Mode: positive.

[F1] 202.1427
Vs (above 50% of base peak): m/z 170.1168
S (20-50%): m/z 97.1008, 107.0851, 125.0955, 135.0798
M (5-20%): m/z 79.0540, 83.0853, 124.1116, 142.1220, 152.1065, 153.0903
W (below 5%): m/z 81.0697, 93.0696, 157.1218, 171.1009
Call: Composition C10H20NO3+; not identified further. Class: Fatty Acyls. Estimated probability 1.00. It comes off at 5.5 min.

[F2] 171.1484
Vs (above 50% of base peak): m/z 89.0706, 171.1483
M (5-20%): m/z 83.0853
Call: Peaks explained: 89.0706 C3H9N2O+, 83.0853 C6H11+. Ion C9H19N2O+, likely [M+H]+ of C9H18N2O; structure open. Estimated probability 0.93. It comes off at 5.5 min.
Possible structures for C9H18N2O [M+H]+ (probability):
- 0.08 2-amino-N-cyclohexylpropanamide, CC(N)C(=O)NC1CCCCC1
- 0.04 2-(methylamino)-N-(1-methylcyclopentyl)acetamide, CNCC(=O)NC1(C)CCCC1
- 0.04 1-Cyclohexyl-3-ethylurea, CCNC(=O)NC1CCCCC1
- 0.84 not listed

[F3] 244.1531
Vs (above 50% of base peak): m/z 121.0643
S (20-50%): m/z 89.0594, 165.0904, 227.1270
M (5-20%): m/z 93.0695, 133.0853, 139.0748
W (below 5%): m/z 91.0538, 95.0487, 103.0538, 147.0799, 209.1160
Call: Composition C12H22NO4+; not identified further. Estimated probability 0.99. It comes off at 5.8 min.

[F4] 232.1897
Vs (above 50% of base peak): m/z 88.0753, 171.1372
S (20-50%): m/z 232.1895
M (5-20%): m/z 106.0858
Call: Composition C12H26NO3+; not identified further. Class: Fatty Acyls. Estimated probability 1.00. It comes off at 6.1 min.

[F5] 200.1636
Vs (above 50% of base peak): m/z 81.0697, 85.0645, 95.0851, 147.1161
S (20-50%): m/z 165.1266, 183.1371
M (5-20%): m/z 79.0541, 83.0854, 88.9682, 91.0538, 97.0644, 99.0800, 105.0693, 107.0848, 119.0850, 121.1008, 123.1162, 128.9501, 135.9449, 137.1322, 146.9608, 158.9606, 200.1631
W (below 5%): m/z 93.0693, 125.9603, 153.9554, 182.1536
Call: Composition C11H22NO2+; not identified further. Estimated probability 0.96. It comes off at 6.3 min.

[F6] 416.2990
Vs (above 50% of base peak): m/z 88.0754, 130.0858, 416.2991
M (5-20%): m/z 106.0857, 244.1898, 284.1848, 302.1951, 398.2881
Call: Fragment formulas: 302.1951 C15H28NO5+, 130.0858 C6H12NO2+, 88.0754 C4H10NO+. Ion formula probably C22H42NO6+. Estimated probability 0.57. It comes off at 6.7 min.

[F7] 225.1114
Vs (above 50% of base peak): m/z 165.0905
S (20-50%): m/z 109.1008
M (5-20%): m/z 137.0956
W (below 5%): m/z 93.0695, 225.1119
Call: Ion C12H17O4+, likely [M+H]+ of C12H16O4; structure open. Estimated probability 0.97. It comes off at 7.0 min.
Possible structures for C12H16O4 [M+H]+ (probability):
- 0.25 COC(=O)C12CCC(C)(C(=O)C1=O)C2(C)C
- 0.25 CC(=O)OC1CC2C(=O)C(=O)C1(C)C2(C)C
- 0.12 methyl 5-methyl-2,6-dioxobicyclo[3.3.1]nonane-1-carboxylate, COC(=O)C12CCC(=O)C(C)(CCC1=O)C2
- 0.09 C=C(C)C1(C(=O)OC)CCC(=O)C(C)C1=O
- 0.29 not listed

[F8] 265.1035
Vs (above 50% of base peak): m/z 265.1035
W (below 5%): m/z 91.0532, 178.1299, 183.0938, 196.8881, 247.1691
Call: Unassigned. It comes off at 7.0 min.

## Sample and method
Instrument: Q Exactive
Method: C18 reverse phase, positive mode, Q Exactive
Run type: blank
Title: Soil DOM
Repository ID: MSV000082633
